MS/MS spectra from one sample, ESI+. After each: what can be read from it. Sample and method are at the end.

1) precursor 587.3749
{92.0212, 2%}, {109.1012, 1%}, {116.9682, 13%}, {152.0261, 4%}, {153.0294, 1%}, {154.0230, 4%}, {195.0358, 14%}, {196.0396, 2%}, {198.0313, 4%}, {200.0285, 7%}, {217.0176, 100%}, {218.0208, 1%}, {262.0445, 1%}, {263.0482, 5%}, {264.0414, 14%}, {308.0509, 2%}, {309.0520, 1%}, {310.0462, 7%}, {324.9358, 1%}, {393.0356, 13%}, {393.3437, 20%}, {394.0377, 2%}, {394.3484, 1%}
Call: No confident match or formula. tR 477 s.

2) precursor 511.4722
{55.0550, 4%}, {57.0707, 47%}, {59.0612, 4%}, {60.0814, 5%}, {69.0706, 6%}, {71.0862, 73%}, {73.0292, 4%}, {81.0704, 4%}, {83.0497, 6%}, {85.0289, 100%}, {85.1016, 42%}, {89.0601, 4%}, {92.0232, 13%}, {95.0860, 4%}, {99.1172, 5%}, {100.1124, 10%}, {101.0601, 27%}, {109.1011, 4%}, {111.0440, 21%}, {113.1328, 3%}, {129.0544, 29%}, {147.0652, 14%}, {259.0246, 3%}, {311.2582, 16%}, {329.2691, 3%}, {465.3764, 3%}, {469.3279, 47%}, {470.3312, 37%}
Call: Ion formula C32H63O4+; adduct and structure open. Likely class: Fatty Acyls. tR 473 s.
Peaks: m/z 311.2582 C19H35O3+; m/z 147.0652 C6H11O4+; m/z 129.0544 C6H9O3+; m/z 111.0440 C6H7O2+; m/z 101.0601 C5H9O2+; m/z 99.1172 C7H15+; m/z 95.0860 C7H11+; m/z 85.1016 C6H13+; m/z 85.0289 C4H5O2+; m/z 83.0497 C5H7O+; m/z 81.0704 C6H9+; m/z 71.0862 C5H11+; m/z 69.0706 C5H9+; m/z 57.0707 C4H9+

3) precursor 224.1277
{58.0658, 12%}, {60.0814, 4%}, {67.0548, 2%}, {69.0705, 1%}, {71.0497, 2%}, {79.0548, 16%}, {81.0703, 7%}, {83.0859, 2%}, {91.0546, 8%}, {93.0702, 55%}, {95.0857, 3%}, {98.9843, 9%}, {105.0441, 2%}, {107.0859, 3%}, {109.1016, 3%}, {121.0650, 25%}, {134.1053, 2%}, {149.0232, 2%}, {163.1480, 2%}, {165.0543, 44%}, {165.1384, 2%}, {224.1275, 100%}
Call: Ion formula C12H18NO3+; adduct and structure open. tR 474 s.
Peaks: m/z 224.1275 C12H18NO3+ precursor; m/z 165.0543 C9H9O3+ (loss of C3H9N); m/z 121.0650 C8H9O+ (loss of C4H9NO2); m/z 109.1016 C8H13+ (loss of C4H5NO3); m/z 107.0859 C8H11+ (loss of C4H7NO3); m/z 95.0857 C7H11+ (loss of C5H7NO3); m/z 93.0702 C7H9+ (loss of C5H9NO3); m/z 91.0546 C7H7+ (loss of C5H11NO3); m/z 83.0859 C6H11+ (loss of C6H7NO3); m/z 81.0703 C6H9+ (loss of C6H9NO3); m/z 79.0548 C6H7+ (loss of C6H11NO3); m/z 67.0548 C5H7+ (loss of C7H11NO3); m/z 60.0814 C3H10N+ (loss of C9H8O3); m/z 58.0658 C3H8N+ (loss of C9H10O3)
Candidates for C12H18NO3 [M]+, with the chance of each: 0.10 tyrosine betaine, C[N+](C)(C)C(Cc1ccc(O)cc1)C(=O)O; 0.05 C[N+](C)(C)CC(OC(=O)O)c1ccccc1 (in silico); 0.85 not listed

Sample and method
Source: Homo sapiens
MS platform: Q-Exactive MS
Study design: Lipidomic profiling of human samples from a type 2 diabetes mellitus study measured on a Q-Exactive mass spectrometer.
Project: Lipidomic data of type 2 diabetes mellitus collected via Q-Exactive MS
